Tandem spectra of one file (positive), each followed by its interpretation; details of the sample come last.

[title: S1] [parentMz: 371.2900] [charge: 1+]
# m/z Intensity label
143.082 35 C6H11N2O2+
144.066 100 C6H10NO3+
161.092 17 C6H13N2O3+
228.232 12 C14H30NO+
Ion C20H39N2O4+, likely [M+H]+ of C20H38N2O4; structure open. Class: Carboxylic acids and derivatives. Retention 6.7 min.
Structure candidates for C20H38N2O4 [M+H]+, most likely first: 23% CCCCCCCCCCCCCC(=O)NC(CCC(N)=O)C(=O)OC (in silico) | 77% none of these

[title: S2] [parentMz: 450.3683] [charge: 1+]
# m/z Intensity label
124.087 11 C6H10N3+
167.082 3 C8H11N2O2+
184.108 28 C8H14N3O2+
390.348 3 C24H44N3O+
418.343 2 C25H44N3O2+
432.359 1 C26H46N3O2+
450.369 100 C26H48N3O3+ (precursor)
Ion C26H48N3O3+, likely [M+H]+ of C26H47N3O3; structure open. Class: Carboxylic acids and derivatives. Retention 10.2 min.
Structure candidates for C26H47N3O3 [M+H]+, most likely first: 17% CCCCCCCCCCCCCCCCCC(=O)NC(Cc1cncn1C)C(=O)OC (in silico) | 83% none of these

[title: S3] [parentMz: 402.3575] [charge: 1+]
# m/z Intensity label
156.138 13 C9H18NO+
174.149 100 C9H20NO2+
269.248 53 C17H33O2+
312.298 8
384.348 5 C23H46NO3+
402.358 85 C23H48NO4+ (precursor)
Ion C23H48NO4+, likely [M+H]+ of C23H47NO4; structure open. Retention 10.4 min.

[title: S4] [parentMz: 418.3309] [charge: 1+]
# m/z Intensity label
120.081 80 C8H10N+
180.102 100 C10H14NO2+
Ion C26H44NO3+, likely [M+H]+ of C26H43NO3; structure open. Retention 11.1 min.
Structure candidates for C26H43NO3 [M+H]+, most likely first: 24% methyl (2S)-2-(hexadecanoylamino)-3-phenylpropanoate, CCCCCCCCCCCCCCCC(=O)NC(Cc1ccccc1)C(=O)OC (in silico) | 76% none of these

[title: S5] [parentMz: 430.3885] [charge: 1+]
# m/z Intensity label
156.138 17 C9H18NO+
174.149 100 C9H20NO2+
297.279 53 C19H37O2+
412.378 5 C25H50NO3+
430.389 59 C25H52NO4+ (precursor)
Ion C25H52NO4+, likely [M+H]+ of C25H51NO4; structure open. Class: Fatty Acyls. Retention 12.6 min.
Structure candidates for C25H51NO4 [M+H]+, most likely first: 17% CCCCCCCCCCCCCCCC(=O)OC(C)CN(CC(C)O)CC(C)O (in silico) | 83% none of these

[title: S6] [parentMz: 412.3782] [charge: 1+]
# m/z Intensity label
255.232 10 C16H31O2+
272.258 14 C16H34NO2+
312.290 54 C19H38NO2+
356.316 3 C21H42NO3+
412.378 100 C25H50NO3+ (precursor)
Ion C25H50NO3+, likely [M+H]+ of C25H49NO3; structure open. Class: Fatty Acyls. Retention 12.8 min.
Structure candidates for C25H49NO3 [M+H]+, most likely first: 18% CCCCCCCCCCCCCC(=O)OCCN1C(C)(C)CC(O)CC1(C)C (in silico) | 82% none of these

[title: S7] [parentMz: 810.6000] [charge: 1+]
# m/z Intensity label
125.000 4 C2H6O4P+
146.982 13
184.073 100 C5H15NO4P+
185.077 5
605.541 5
627.523 10 C40H69NO4+•
Ion C46H85NO8P+, likely [M+H]+ of C46H84NO8P; structure open. Retention 20.8 min.

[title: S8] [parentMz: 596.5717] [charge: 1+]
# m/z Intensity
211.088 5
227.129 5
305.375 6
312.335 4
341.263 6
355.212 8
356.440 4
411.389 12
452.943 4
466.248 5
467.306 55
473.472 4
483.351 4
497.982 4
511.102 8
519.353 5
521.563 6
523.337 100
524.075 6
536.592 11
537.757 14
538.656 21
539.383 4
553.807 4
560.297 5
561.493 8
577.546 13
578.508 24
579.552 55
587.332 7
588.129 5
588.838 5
No annotation. Retention 22.2 min.

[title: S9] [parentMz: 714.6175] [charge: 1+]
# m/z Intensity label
369.350 100 C27H45+
697.542 23
[M+NH4]+ of CE 22:6, C49H76O2 (rule-based lipid annotation). Retention 27.8 min.

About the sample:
MS platform: LTQ Velos ETD
Run type: pooled QC
Method: lipidomics LC-MS/MS positive mode
Title: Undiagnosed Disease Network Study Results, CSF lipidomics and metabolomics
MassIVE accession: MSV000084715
